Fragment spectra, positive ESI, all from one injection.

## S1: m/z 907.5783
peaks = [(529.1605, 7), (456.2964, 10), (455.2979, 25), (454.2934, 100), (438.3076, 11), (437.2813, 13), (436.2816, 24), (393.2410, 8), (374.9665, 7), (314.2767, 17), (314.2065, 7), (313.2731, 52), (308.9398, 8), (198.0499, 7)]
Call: Ion formula probably C42H89N2O14P2+. Confidence 0.68. RT 6.7 min.
Assigned peaks: 313.2731 C19H37O3+; 314.2065 C13H33NO5P+; 529.1605 C15H35N2O14P2+

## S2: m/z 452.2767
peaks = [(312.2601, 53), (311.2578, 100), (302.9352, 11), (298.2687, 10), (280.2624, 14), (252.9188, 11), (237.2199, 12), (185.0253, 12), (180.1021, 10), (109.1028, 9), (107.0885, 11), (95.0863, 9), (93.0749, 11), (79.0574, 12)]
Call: Ion formula C21H43NO7P+; adduct and structure open. Class: Glycerophospholipids. Confidence 0.97. RT 6.3 min.
Assigned peaks: 95.0863 C7H11+; 180.1021 C10H14NO2+; 237.2199 C16H29O+; 280.2624 C18H34NO+; 311.2578 C19H35O3+

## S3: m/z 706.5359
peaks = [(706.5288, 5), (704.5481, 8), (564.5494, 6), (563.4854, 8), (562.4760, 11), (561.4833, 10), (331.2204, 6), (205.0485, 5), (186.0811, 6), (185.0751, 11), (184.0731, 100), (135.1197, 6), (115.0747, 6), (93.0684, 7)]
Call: phosphatidylcholine; PC 30:0; C38H76NO8P; [M+H]+. Only the total of carbons and double bonds is known. RT 9.6 min.
Assigned peaks: 115.0747 C6H11O2+; 184.0731 C5H15NO4P+

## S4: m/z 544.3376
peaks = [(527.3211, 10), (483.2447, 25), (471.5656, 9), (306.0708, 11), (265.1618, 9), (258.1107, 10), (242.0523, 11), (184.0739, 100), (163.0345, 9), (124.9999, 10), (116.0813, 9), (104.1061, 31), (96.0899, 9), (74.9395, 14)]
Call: Lipid: LPC 20:4 (C28H50NO7P, [M+H]+). The chain is known only by its carbons and double bonds. RT 6.5 min.
Assigned peaks: 104.1061 C5H14NO+; 124.9999 C2H6O4P+; 184.0739 C5H15NO4P+

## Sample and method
Organism listed for the study: Homo sapiens
Acquired on: maXis
Preparation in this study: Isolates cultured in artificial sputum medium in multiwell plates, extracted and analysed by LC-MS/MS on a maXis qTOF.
Medium: artificial sputum medium
Material: culture
Dataset: CF Strains ASM Media
Tags: Cystic Fibrosis, isolates, pathogen
Repository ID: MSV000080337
